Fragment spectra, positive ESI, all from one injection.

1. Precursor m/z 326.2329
++++ (>50%): 287.222 [C16H31O4+ (loss of C2HN)]. +++ (20-50%): 98.985 / 123.081 [C8H11O+] / 280.226. ++ (5-20%): 69.071 [C5H9+] / 81.071 [C6H9+] / 86.097 [C5H12N+] / 95.086 [C7H11+] / 97.066 [C6H9O+] / 107.086 [C8H11+] / 109.065 [C7H9O+] / 109.102 [C8H13+] / 111.081 [C7H11O+] / 121.101 [C9H13+] / 122.105 / 123.117 [C9H15+] / 125.096 [C8H13O+] / 135.117 [C10H15+ (loss of C8H17NO4)] / 149.133 [C11H17+ (loss of C7H15NO4)] / 151.076 [C9H11O2+ (loss of C9H21NO2)] / 169.086 [C9H13O3+ (loss of C9H19NO)] / 170.089 / 205.196 [C15H25+ (loss of C3H7NO4)] / 215.180 [C16H23+ (loss of C2H9NO4)] / 223.206 [C15H27O+ (loss of C3H5NO3)] / 251.201 [C16H27O2+ (loss of C2H5NO2)] / 269.212 [C16H29O3+ (loss of C2H3NO)] / 308.226.
Interpretation: The ion is C18H32NO4+. Eluted at 14.7 min.

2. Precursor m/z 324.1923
++++ (>50%): 278.187 [C15H24N3O2+ (loss of CH2O2)] / 324.193 [C16H26N3O4+ precursor]. +++ (20-50%): 193.098 [C10H13N2O2+ (loss of C6H13NO2)]. ++ (5-20%): 165.103 [C9H13N2O+ (loss of C7H13NO3)] / 306.181 [C16H24N3O3+ (loss of H2O)]. + (<5%): 85.065 / 86.097 / 109.065 / 111.081 / 121.102 / 123.080 / 133.101 / 167.119 / 169.087 / 183.113 / 209.118 / 211.109 / 279.190.
Interpretation: Likely formula C16H25N3O4 ([M+H]+, ion C16H26N3O4+). Eluted at 14.7 min.

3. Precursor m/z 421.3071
++++ (>50%): 114.092 [C6H12NO+] / 131.118 [C6H15N2O+] / 273.186 [C18H25O2+ (loss of C6H16N2O2)] / 403.296 [C24H39N2O3+ (loss of H2O)]. +++ (20-50%): 72.082 [C4H10N+] / 81.071 [C6H9+] / 147.081 [C10H11O+] / 151.076 [C9H11O2+] / 163.076 [C10H11O2+] / 175.076 [C11H11O2+] / 245.190 [C17H25O+ (loss of C7H16N2O3)] / 255.175 / 344.259 [C22H34NO2+ (loss of C2H7NO2)]. ++ (5-20%): 67.055 [C5H7+] / 69.071 [C5H9+] / 95.086 [C7H11+] / 109.102 [C8H13+] / 123.117 [C9H15+] / 157.101 [C12H13+] / 161.096 [C11H13O+] / 165.091 [C10H13O2+] / 171.117 [C13H15+] / 175.112 [C12H15O+] / 189.092 [C12H13O2+] / 203.106 / 227.180 [C17H23+ (loss of C7H18N2O4)] / 253.155 [C13H21N2O3+ (loss of C11H20O)] / 361.283.
Interpretation: Likely formula C24H40N2O4 ([M+H]+, ion C24H41N2O4+). Eluted at 14.7 min.

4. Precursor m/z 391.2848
++++ (>50%): 355.264 [C24H35O2+ (loss of 2 H2O)]. +++ (20-50%): 159.117 [C12H15+] / 309.258 [C23H33+ (loss of CH6O4)] / 327.269 [C23H35O+ (loss of CH2O2 + H2O)] / 337.253 [C24H33O+ (loss of 3 H2O)]. ++ (5-20%): 81.071 / 95.086 [C7H11+] / 105.070 [C8H9+] / 107.086 [C8H11+] / 109.102 [C8H13+] / 121.102 [C9H13+] / 133.102 [C10H13+] / 135.117 [C10H15+] / 145.101 [C11H13+] / 147.117 [C11H15+] / 149.024 / 149.133 [C11H17+] / 161.133 [C12H17+] / 173.133 [C13H17+] / 199.149 [C15H19+ (loss of C9H20O4)] / 201.164 [C15H21+ (loss of C9H18O4)] / 213.164 [C16H21+ (loss of C8H18O4)] / 215.180 [C16H23+ (loss of C8H16O4)] / 227.180 [C17H23+ (loss of C7H16O4)] / 245.154 [C16H21O2+ (loss of C8H18O2)] / 247.170 [C16H23O2+ (loss of C8H16O2)] / 319.243 [C24H31+ (loss of H8O4)] / 373.274 [C24H37O3+ (loss of H2O)].
Interpretation: Putatively 12-Ketolithocholic acid (C24H38O4, [M+H]+): CC(CCC(=O)O)C1CCC2C3CCC4CC(O)CCC4(C)C3CC(=O)C12C. Eluted at 14.8 min.

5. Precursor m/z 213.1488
++++ (>50%): 57.071 [C4H9+ (loss of C8H12O3)] / 69.071 [C5H9+ (loss of C7H12O3)] / 81.071 [C6H9+ (loss of C6H12O3)] / 83.086 [C6H11+ (loss of C6H10O3)] / 95.086 [C7H11+ (loss of C5H10O3)] / 97.102 [C7H13+ (loss of C5H8O3)] / 107.086 [C8H11+ (loss of C4H10O3)] / 109.102 [C8H13+ (loss of C4H8O3)] / 121.102 [C9H13+ (loss of C3H8O3)] / 135.117 [C10H15+ (loss of C2H6O3)] / 172.170. +++ (20-50%): 67.055 [C5H7+ (loss of C7H14O3)] / 71.050 [C4H7O+ (loss of C8H14O2)] / 85.102 [C6H13+ (loss of C6H8O3)] / 93.071 [C7H9+ (loss of C5H12O3)] / 97.065 [C6H9O+ (loss of C6H12O2)] / 99.081 [C6H11O+ (loss of C6H10O2)] / 111.081 [C7H11O+ (loss of C5H10O2)] / 113.096 [C7H13O+ (loss of C5H8O2)] / 123.081 [C8H11O+ (loss of C4H10O2)] / 137.096 [C9H13O+ (loss of C3H8O2)] / 149.133 [C11H17+ (loss of CH2O2 + H2O)] / 153.091 [C9H13O2+ (loss of C3H8O)] / 177.127 [C12H17O+ (loss of 2 H2O)] / 177.165 / 195.139 [C12H19O2+ (loss of H2O)] / 195.175 / 213.149 [C12H21O3+ precursor].
Interpretation: The ion is C12H21O3+. Eluted at 14.8 min.

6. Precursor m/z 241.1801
++++ (>50%): 107.086 [C8H11+ (loss of C6H14O3)] / 121.102 [C9H13+ (loss of C5H12O3)] / 123.117 [C9H15+ (loss of C5H10O3)] / 165.128 [C11H17O+ (loss of C3H8O2)]. +++ (20-50%): 57.071 [C4H9+ (loss of C10H16O3)] / 69.071 [C5H9+ (loss of C9H16O3)] / 71.086 [C5H11+ (loss of C9H14O3)] / 81.071 [C6H9+ (loss of C8H16O3)] / 83.086 [C6H11+ (loss of C8H14O3)] / 93.070 [C7H9+ (loss of C7H16O3)] / 95.086 [C7H11+ (loss of C7H14O3)] / 109.102 [C8H13+ (loss of C6H12O3)] / 123.081 [C8H11O+ (loss of C6H14O2)] / 125.097 [C8H13O+ (loss of C6H12O2)] / 147.117 [C11H15+ (loss of C3H10O3)] / 183.138 [C11H19O2+ (loss of C3H6O)] / 223.170 [C14H23O2+ (loss of H2O)]. ++ (5-20%): 81.034 [C5H5O+ (loss of C9H20O2)] / 85.066 [C5H9O+ (loss of C9H16O2)] / 111.081 [C7H11O+ (loss of C7H14O2)] / 113.061 [C6H9O2+ (loss of C8H16O)] / 119.086 [C9H11+ (loss of C5H14O3)] / 135.117 [C10H15+ (loss of C4H10O3)] / 137.096 [C9H13O+ (loss of C5H12O2)] / 149.133 [C11H17+ (loss of C3H8O3)] / 163.148 [C12H19+ (loss of C2H6O3)] / 177.164 [C13H21+ (loss of CH2O2 + H2O)] / 187.149 [C14H19+ (loss of 3 H2O)].
Interpretation: Likely formula C14H24O3 ([M+H]+, ion C14H25O3+). Eluted at 14.8 min.

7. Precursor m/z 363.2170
++++ (>50%): 123.044 [C7H7O2+] / 223.170 [C14H23O2+ (loss of C7H8O3)] / 327.196 [C21H27O3+ (loss of 2 H2O)]. +++ (20-50%): 81.071 [C6H9+] / 95.086 [C7H11+] / 107.086 [C8H11+] / 141.055 [C7H9O3+] / 201.092 [C13H13O2+ (loss of C8H18O3)] / 205.159 [C14H21O+ (loss of C7H10O4)] / 211.112 / 219.102 [C13H15O3+ (loss of C8H16O2)] / 221.118 [C13H17O3+ (loss of C8H14O2)] / 281.191 [C20H25O+ (loss of CH6O4)] / 299.201 [C20H27O2+ (loss of CH2O2 + H2O)] / 309.186 [C21H25O2+ (loss of 3 H2O)] / 345.207 [C21H29O4+ (loss of H2O)]. ++ (5-20%): 95.050 [C6H7O+] / 109.102 [C8H13+] / 125.097 [C8H13O+] / 187.149 [C14H19+ (loss of C7H12O5)] / 203.108 [C13H15O2+ (loss of C8H16O3)] / 203.144 [C14H19O+ (loss of C7H12O4)] / 221.153 / 229.123 [C15H17O2+ (loss of C6H14O3)] / 235.170 [C15H23O2+ (loss of C6H8O3)] / 247.133 [C15H19O3+ (loss of C6H12O2)] / 291.175 [C21H23O+ (loss of H8O4)] / 363.217 [C21H31O5+ precursor].
Interpretation: Likely formula C21H30O5 ([M+H]+, ion C21H31O5+). Likely class: Prenol lipids. Eluted at 14.8 min.
Ranked candidates for C21H30O5 [M+H]+: Tricycloalternarene K, CC(CCCC(C)C1=CCC2(C)OC3=C(CC12)C(=O)CCC3O)C(=O)O, p=0.08; CC(CCCC(C)C1=CCC2(C)OC3=C(CC12)C(=O)C(O)CC3)C(=O)O, p=0.04; CC(C=O)=CCCC(C)C1=CCC(C)(O)C1CC1=C(O)CCC(O)C1=O, p=0.03; something else, p=0.85

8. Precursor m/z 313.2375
++++ (>50%): 81.071 [C6H9+] / 93.071 [C7H9+] / 95.086 [C7H11+] / 107.086 [C8H11+] / 109.102 [C8H13+] / 121.102 [C9H13+ (loss of C9H20O4)] / 135.117 [C10H15+ (loss of C8H18O4)]. +++ (20-50%): 67.055 [C5H7+] / 69.071 [C5H9+] / 71.050 [C4H7O+] / 79.055 [C6H7+] / 83.086 [C6H11+] / 97.065 [C6H9O+] / 99.081 [C6H11O+] / 105.070 [C8H9+] / 119.086 [C9H11+ (loss of C9H22O4)] / 123.081 [C8H11O+ (loss of C10H22O3)] / 131.086 [C10H11+ (loss of C8H22O4)] / 133.102 [C10H13+ (loss of C8H20O4)] / 137.096 [C9H13O+ (loss of C9H20O3)] / 147.117 [C11H15+ (loss of C7H18O4)] / 149.133 [C11H17+ (loss of C7H16O4)] / 159.117 [C12H15+ (loss of C6H18O4)] / 173.133 / 277.217 [C18H29O2+ (loss of 2 H2O)]. ++ (5-20%): 91.055 [C7H7+] / 97.102 [C7H13+] / 111.081 [C7H11O+].
Interpretation: The ion is C18H33O4+. Eluted at 14.8 min.

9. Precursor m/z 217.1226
++++ (>50%): 111.045 [C6H7O2+ (loss of C8H10)]. +++ (20-50%): 155.071 / 157.102 [C12H13+ (loss of C2H4O2)] / 171.117 [C13H15+ (loss of CH2O2)] / 173.082 / 189.128 [C13H17O+ (loss of CO)] / 217.124 [C14H17O2+ precursor]. ++ (5-20%): 83.050 [C5H7O+ (loss of C9H10O)] / 89.060 / 131.086 [C10H11+ (loss of C4H6O2)] / 156.094 / 173.133 [C13H17+ (loss of CO2)] / 175.112 [C12H15O+ (loss of C2H2O)] / 199.113 [C14H15O+ (loss of H2O)]. + (<5%): 55.055 / 69.071 [C5H9+ (loss of C9H8O2)] / 95.086 / 101.060 [C5H9O2+ (loss of C9H8)] / 107.086 / 111.117 / 119.086 / 129.055 / 133.065 / 142.078 / 147.117 / 159.080 / 161.096 / 199.097.
Interpretation: The ion is C14H17O2+. Eluted at 14.8 min.

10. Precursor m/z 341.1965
++++ (>50%): 149.060 [C9H9O2+ (loss of C9H20O4)] / 267.123 [C14H19O5+ (loss of C4H10O)]. +++ (20-50%): 107.050 [C7H7O+] / 163.112 [C11H15O+ (loss of C7H14O5)]. ++ (5-20%): 71.050 [C4H7O+] / 83.050 [C5H7O+] / 95.086 [C7H11+] / 101.060 [C5H9O2+] / 111.081 [C7H11O+] / 119.071 [C5H11O3+] / 161.081 [C7H13O4+ (loss of C11H16O2)] / 323.186 [C18H27O5+ (loss of H2O)]. + (<5%): 57.071 / 69.071 / 81.071 / 83.086 / 85.066 / 93.070 / 107.086 / 109.102 [C8H13+] / 121.102 / 123.117 / 137.081 / 137.097 / 149.134 / 159.081 / 268.127 / 287.202.
Interpretation: The ion is C18H29O6+. Eluted at 14.8 min.

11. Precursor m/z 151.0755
++++ (>50%): 151.076 [C9H11O2+ precursor]. +++ (20-50%): 81.071 [C6H9+ (loss of C3H2O2)] / 95.086 [C7H11+ (loss of C2O2)] / 107.086 [C8H11+ (loss of CO2)] / 109.065 [C7H9O+ (loss of C2H2O)] / 123.081 [C8H11O+ (loss of CO)]. ++ (5-20%): 67.055 [C5H7+ (loss of C4H4O2)] / 91.055 [C7H7+ (loss of C2H4O2)] / 93.071 [C7H9+ (loss of C2H2O2)] / 95.050 [C6H7O+ (loss of C3H4O)] / 105.070 [C8H9+ (loss of CH2O2)] / 109.102 / 123.117 / 133.102. + (<5%): 53.996 / 55.055 [C4H7+ (loss of C5H4O2)] / 57.034 / 66.062 / 69.034 / 69.071 [C5H9+ (loss of C4H2O2)] / 79.055 [C6H7+ (loss of C3H4O2)] / 88.005 / 89.060 / 108.058 / 123.045 / 128.020 / 133.065 [C9H9O+ (loss of H2O)].
Interpretation: The ion is C9H11O2+. Eluted at 14.8 min.

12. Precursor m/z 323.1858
++++ (>50%): 151.076 [C9H11O2+ (loss of C9H16O3)] / 163.112 [C11H15O+ (loss of C7H12O4)] / 167.071 [C9H11O3+ (loss of C9H16O2)] / 323.186 [C18H27O5+ precursor]. +++ (20-50%): 81.071 [C6H9+] / 93.071 [C7H9+] / 95.086 [C7H11+] / 109.102 [C8H13+] / 111.081 [C7H11O+] / 121.102 [C9H13+] / 123.117 [C9H15+] / 151.113 [C10H15O+ (loss of C8H12O4)] / 191.107 [C12H15O2+ (loss of C6H12O3)] / 287.165 [C18H23O3+ (loss of 2 H2O)]. ++ (5-20%): 85.065 [C5H9O+] / 95.050 [C6H7O+] / 107.086 [C8H11+] / 109.065 [C7H9O+] / 119.086 [C9H11+] / 123.081 [C8H11O+] / 125.096 [C8H13O+ (loss of C10H14O4)] / 133.101 [C10H13+ (loss of C8H14O5)] / 161.081 [C7H13O4+ (loss of C11H14O)] / 163.076 [C10H11O2+ (loss of C8H16O3)] / 165.091 [C10H13O2+ (loss of C8H14O3)] / 269.154 [C18H21O2+ (loss of 3 H2O)] / 278.186 / 305.176 [C18H25O4+ (loss of H2O)].
Interpretation: The ion is C18H27O5+. Eluted at 14.9 min.

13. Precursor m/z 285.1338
++++ (>50%): 107.050 [C7H7O+ (loss of C7H14O5)]. +++ (20-50%): 69.071 [C5H9+] / 71.050 [C4H7O+] / 95.086 [C7H11+ (loss of C7H10O6)] / 97.102 [C7H13+ (loss of C7H8O6)] / 109.102 [C8H13+ (loss of C6H8O6)] / 111.118 [C8H15+ (loss of C6H6O6)] / 203.180 / 221.191 / 267.124 [C14H19O5+ (loss of H2O)]. ++ (5-20%): 55.055 [C4H7+] / 57.071 [C4H9+] / 71.086 [C5H11+] / 81.071 [C6H9+] / 83.050 [C5H7O+] / 83.086 [C6H11+] / 101.060 [C5H9O2+ (loss of C9H12O4)] / 107.086 [C8H11+ (loss of C6H10O6)] / 113.060 [C6H9O2+ (loss of C8H12O4)] / 121.101 [C9H13+ (loss of C5H8O6)] / 123.081 [C8H11O+ (loss of C6H10O5)] / 123.118 [C9H15+ (loss of C5H6O6)] / 133.102 [C10H13+ (loss of C4H8O6)] / 147.117 [C11H15+ (loss of C3H6O6)] / 151.112 [C10H15O+ (loss of C4H6O5)] / 155.107 [C9H15O2+ (loss of C5H6O4)] / 249.185 / 267.197.
Interpretation: Ion formula probably C14H21O6+. Eluted at 14.9 min.

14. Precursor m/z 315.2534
++++ (>50%): 81.071 [C6H9+] / 95.086 [C7H11+] / 261.222 [C18H29O+ (loss of 3 H2O)] / 279.233 [C18H31O2+ (loss of 2 H2O)]. +++ (20-50%): 67.055 [C5H7+] / 109.102 [C8H13+] / 121.102 [C9H13+ (loss of C9H22O4)] / 123.117 [C9H15+ (loss of C9H20O4)] / 135.117 [C10H15+ (loss of C8H20O4)]. ++ (5-20%): 69.071 [C5H9+] / 71.050 [C4H7O+] / 79.055 [C6H7+] / 83.086 [C6H11+] / 85.066 [C5H9O+] / 93.071 [C7H9+] / 97.102 [C7H13+] / 107.086 [C8H11+] / 119.086 [C9H11+ (loss of C9H24O4)] / 133.102 [C10H13+ (loss of C8H22O4)] / 137.133 [C10H17+ (loss of C8H18O4)] / 139.112 [C9H15O+ (loss of C9H20O3)] / 145.102 [C11H13+ (loss of C7H22O4)] / 147.117 [C11H15+ (loss of C7H20O4)] / 149.133 [C11H17+ (loss of C7H18O4)] / 159.117 [C12H15+ (loss of C6H20O4)] / 161.133 [C12H17+ (loss of C6H18O4)] / 173.133 [C13H17+ (loss of C5H18O4)] / 243.211 [C18H27+ (loss of H8O4)].
Interpretation: Likely formula C18H34O4 ([M+H]+, ion C18H35O4+). Eluted at 14.9 min.
Ranked candidates for C18H34O4 [M+H]+: 18-hydroxy-(9,10)-epoxy-octadecanoate, O=C(O)CCCCCCCC1OC1CCCCCCCCO, p=0.10; something else, p=0.90

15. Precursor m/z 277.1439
++++ (>50%): 231.138 [C15H19O2+ (loss of CH2O2)] / 259.133 [C16H19O3+ (loss of H2O)]. +++ (20-50%): 93.071 [C7H9+ (loss of C9H12O4)] / 165.091 [C10H13O2+ (loss of C6H8O2)] / 189.092 [C12H13O2+ (loss of C4H8O2)] / 215.107 [C14H15O2+ (loss of C2H6O2)] / 217.123 [C14H17O2+ (loss of C2H4O2)] / 241.123 [C16H17O2+ (loss of 2 H2O)]. ++ (5-20%): 67.055 [C5H7+] / 79.055 [C6H7+ (loss of C10H14O4)] / 81.071 [C6H9+ (loss of C10H12O4)] / 95.086 [C7H11+ (loss of C9H10O4)] / 107.086 [C8H11+ (loss of C8H10O4)] / 109.102 [C8H13+ (loss of C8H8O4)] / 121.102 [C9H13+ (loss of C7H8O4)] / 135.117 [C10H15+ (loss of C6H6O4)] / 139.076 [C8H11O2+ (loss of C8H10O2)] / 149.133 [C11H17+ (loss of C5H4O4)] / 151.076 [C9H11O2+ (loss of C7H10O2)] / 175.112 [C12H15O+ (loss of C4H6O3)] / 177.092 [C11H13O2+ (loss of C5H8O2)] / 185.133 [C14H17+ (loss of C2H4O4)] / 189.128 [C13H17O+ (loss of C3H4O3)] / 203.107 [C13H15O2+ (loss of C3H6O2)] / 203.143 [C14H19O+ (loss of C2H2O3)] / 213.128 [C15H17O+ (loss of CH2O2 + H2O)] / 226.100 / 277.146 [C16H21O4+ precursor].
Interpretation: The ion is C16H21O4+. Eluted at 14.9 min.

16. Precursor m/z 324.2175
++++ (>50%): 151.076 [C9H11O2+ (loss of C9H19NO2)]. +++ (20-50%): 191.107 [C12H15O2+ (loss of C6H15NO2)] / 289.181 [C18H25O3+ (loss of H2O + NH3)]. ++ (5-20%): 95.086 [C7H11+] / 109.101 [C8H13+] / 121.101 [C9H13+] / 123.081 [C8H11O+] / 151.112 [C10H15O+ (loss of C8H15NO3)] / 163.076 [C10H11O2+ (loss of C8H19NO2)] / 271.170 [C18H23O2+ (loss of 2 H2O + NH3)] / 278.187. + (<5%): 81.071 / 99.081 / 109.065 [C7H9O+] / 111.081 / 123.117 / 139.112 / 147.117 / 152.079 / 163.112 / 167.071 / 169.086 [C9H13O3+ (loss of C9H17NO)] / 177.091 / 189.092 / 193.098 / 207.102 / 209.118 / 261.185.
Interpretation: Likely formula C18H26O4 ([M+NH4]+, ion C18H30NO4+). Eluted at 14.9 min.
Ranked candidates for C18H26O4 [M+NH4]+: 5'-Carboxy-gamma-chromanol, Cc1c(O)cc2c(c1C)OC(C)(CCCC(C)C(=O)O)CC2, p=0.49; something else, p=0.51

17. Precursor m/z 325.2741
++++ (>50%): 81.071 [C6H9+] / 95.086 [C7H11+] / 109.102 [C8H13+] / 121.102 [C9H13+] / 123.081 [C8H11O+] / 123.117 [C9H15+] / 147.117 [C11H15+ (loss of C9H22O3)] / 169.086 [C9H13O3+ (loss of C11H24)] / 203.180 / 289.253 [C20H33O+ (loss of 2 H2O)]. +++ (20-50%): 69.071 [C5H9+] / 83.086 [C6H11+] / 99.081 [C6H11O+] / 107.086 [C8H11+] / 109.065 [C7H9O+] / 119.086 [C9H11+] / 133.101 [C10H13+ (loss of C10H24O3)] / 135.117 [C10H15+ (loss of C10H22O3)] / 149.133 [C11H17+ (loss of C9H20O3)] / 151.076 [C9H11O2+ (loss of C11H26O)] / 152.079 / 159.117 [C12H15+ (loss of C8H22O3)] / 161.133 [C12H17+ (loss of C8H20O3)] / 163.112 [C11H15O+ (loss of C9H22O2)] / 163.149 [C12H19+ (loss of C8H18O3)] / 179.143 [C12H19O+ (loss of C8H18O2)] / 189.164 / 191.180 [C14H23+ (loss of C6H14O3)].
Interpretation: Likely formula C20H36O3 ([M+H]+, ion C20H37O3+). Eluted at 14.9 min.
Ranked candidates for C20H36O3 [M+H]+: CC1CC(O)C2C(C)(C)CCCC2(C)C12CCC(C)(CCO)O2 (in silico), p=0.05; CC1CCC2C(C)(C)C(O)CCC2(C)C12CCC(C)(CCO)O2, p=0.03; CC1(CCO)CCC2C(C)(CC(O)C3C(C)(C)CCCC32C)O1, p=0.03; something else, p=0.89

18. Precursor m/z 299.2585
++++ (>50%): 69.071 [C5H9+] / 81.071 [C6H9+] / 83.086 [C6H11+] / 95.086 [C7H11+] / 97.102 [C7H13+] / 109.102 [C8H13+ (loss of C10H22O3)] / 145.101 [C11H13+ (loss of C7H22O3)]. +++ (20-50%): 55.055 [C4H7+] / 57.071 [C4H9+] / 67.055 [C5H7+] / 71.086 [C5H11+] / 93.070 [C7H9+] / 97.065 [C6H9O+] / 107.086 [C8H11+ (loss of C10H24O3)] / 111.117 [C8H15+ (loss of C10H20O3)] / 119.086 [C9H11+ (loss of C9H24O3)] / 121.102 [C9H13+ (loss of C9H22O3)] / 123.081 [C8H11O+ (loss of C10H24O2)] / 123.117 [C9H15+ (loss of C9H20O3)] / 133.102 [C10H13+ (loss of C8H22O3)] / 135.117 [C10H15+ (loss of C8H20O3)] / 147.117 [C11H15+ (loss of C7H20O3)] / 149.133 [C11H17+ (loss of C7H18O3)] / 161.133 [C12H17+ (loss of C6H18O3)] / 175.149 / 245.227 [C18H29+ (loss of 3 H2O)] / 263.238 [C18H31O+ (loss of 2 H2O)]. ++ (5-20%): 151.112 [C10H15O+ (loss of C8H20O2)].
Interpretation: The ion is C18H35O3+. Eluted at 14.9 min.

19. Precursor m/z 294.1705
++++ (>50%): 231.138 [C15H19O2+ (loss of CH5NO2)] / 259.133 [C16H19O3+ (loss of H2O + NH3)] / 277.144 [C16H21O4+ (loss of NH3)]. +++ (20-50%): 241.122 [C16H17O2+ (loss of 2 H2O + NH3)]. ++ (5-20%): 81.071 [C6H9+] / 93.070 [C7H9+] / 95.086 [C7H11+ (loss of C9H13NO4)] / 99.081 [C6H11O+ (loss of C10H13NO3)] / 107.086 [C8H11+ (loss of C8H13NO4)] / 109.102 [C8H13+ (loss of C8H11NO4)] / 121.102 [C9H13+ (loss of C7H11NO4)] / 123.081 [C8H11O+ (loss of C8H13NO3)] / 133.101 [C10H13+ (loss of C6H11NO4)] / 139.075 [C8H11O2+ (loss of C8H13NO2)] / 151.112 [C10H15O+ (loss of C6H9NO3)] / 163.112 [C11H15O+ (loss of C5H9NO3)] / 165.091 [C10H13O2+ (loss of C6H11NO2)] / 189.091 / 203.108 [C13H15O2+ (loss of C3H9NO2)] / 213.128 [C15H17O+ (loss of CH7NO3)] / 215.107 [C14H15O2+ (loss of C2H9NO2)] / 217.123 [C14H17O2+ (loss of C2H7NO2)] / 249.112. + (<5%): 95.050 [C6H7O+ (loss of C10H17NO3)] / 135.117 [C10H15+ (loss of C6H9NO4)] / 151.076 [C9H11O2+ (loss of C7H13NO2)] / 276.205 / 277.217.
Interpretation: Likely formula C16H20O4 ([M+NH4]+, ion C16H24NO4+). Eluted at 14.9 min.
Ranked candidates for C16H20O4 [M+NH4]+: CC1=C(C)C(=O)C(CCC2(C)CCC(=O)O2)=C(C)C1=O, p=0.26; something else, p=0.74

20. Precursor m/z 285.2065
++++ (>50%): 69.071 [C5H9+] / 95.086 [C7H11+ (loss of C9H18O4)] / 109.102 [C8H13+ (loss of C8H16O4)] / 111.117 [C8H15+ (loss of C8H14O4)] / 203.180 [C15H23+ (loss of CH6O4)] / 221.190 [C15H25O+ (loss of CH2O2 + H2O)]. +++ (20-50%): 81.071 [C6H9+] / 83.086 [C6H11+] / 97.102 [C7H13+ (loss of C9H16O4)] / 107.050 / 107.086 [C8H11+ (loss of C8H18O4)] / 123.117 [C9H15+ (loss of C7H14O4)] / 137.096 [C9H13O+ (loss of C7H16O3)] / 151.112 [C10H15O+ (loss of C6H14O3)] / 155.107 [C9H15O2+ (loss of C7H14O2)] / 163.149 [C12H19+ (loss of C4H10O4)] / 249.185 [C16H25O2+ (loss of 2 H2O)] / 267.196 [C16H27O3+ (loss of H2O)]. ++ (5-20%): 57.071 [C4H9+] / 111.081 [C7H11O+ (loss of C9H18O3)] / 113.060 / 121.102 [C9H13+ (loss of C7H16O4)] / 133.102 [C10H13+ (loss of C6H16O4)] / 143.107 / 147.117 [C11H15+ (loss of C5H14O4)] / 149.133 [C11H17+ (loss of C5H12O4)] / 165.128 [C11H17O+ (loss of C5H12O3)] / 267.123.
Interpretation: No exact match. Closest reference: Dodecanedioic acid, O=C(O)CCCCCCCCCCC(=O)O ([M+H]+ 231.1591), shifted by +54.0470 (+C4H6). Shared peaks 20, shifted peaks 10. Formula C16H28O4, [M+H]+. The link is tentative. Eluted at 14.9 min.

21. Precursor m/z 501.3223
++++ (>50%): 149.096 [C10H13O+] / 175.149 [C13H19+]. +++ (20-50%): 109.102 [C8H13+] / 135.117 [C10H15+] / 147.117 [C11H15+] / 159.117 [C12H15+] / 161.133 [C12H17+] / 173.133 [C13H17+] / 185.133 [C14H17+] / 187.149 [C14H19+] / 199.149 [C15H19+] / 217.159 [C15H21O+] / 221.154 [C14H21O2+] / 231.138 [C15H19O2+] / 233.154 [C15H21O2+] / 245.154 [C16H21O2+] / 419.296 [C29H39O2+ (loss of CH6O4)] / 437.306 [C29H41O3+ (loss of CH2O2 + H2O)] / 455.318 [C29H43O4+ (loss of CH2O2)] / 483.313 [C30H43O5+ (loss of H2O)]. ++ (5-20%): 95.086 [C7H11+] / 107.086 [C8H11+] / 119.086 [C9H11+] / 121.102 [C9H13+] / 145.102 [C11H13+] / 219.139 [C14H19O2+] / 247.170 [C16H23O2+] / 353.248 [C24H33O2+ (loss of C6H12O4)].
Interpretation: The ion is C30H45O6+. Eluted at 14.9 min.

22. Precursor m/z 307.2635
++++ (>50%): 151.076 [C9H11O2+ (loss of C11H24)]. +++ (20-50%): 191.107. ++ (5-20%): 95.086 [C7H11+] / 109.102 [C8H13+ (loss of C12H22O2)] / 123.117 [C9H15+ (loss of C11H20O2)] / 163.076 / 271.170 / 289.181. + (<5%): 69.071 / 81.071 [C6H9+] / 83.086 / 93.071 / 107.086 / 121.102 / 135.117 / 147.117 / 151.111 / 152.079 / 177.092 / 189.091 / 203.107 / 289.252.
Interpretation: The ion is C20H35O2+. Eluted at 14.9 min.

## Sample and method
Source: Mus musculus
Mass spectrometer: Q-Exactive
Study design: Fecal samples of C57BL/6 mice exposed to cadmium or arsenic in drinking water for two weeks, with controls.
Medium: drinking water
Time: 2 weeks exposure
Material: feces
Method: nanoLC Q-Exactive positive DDA
Strain: C57BL/6
Data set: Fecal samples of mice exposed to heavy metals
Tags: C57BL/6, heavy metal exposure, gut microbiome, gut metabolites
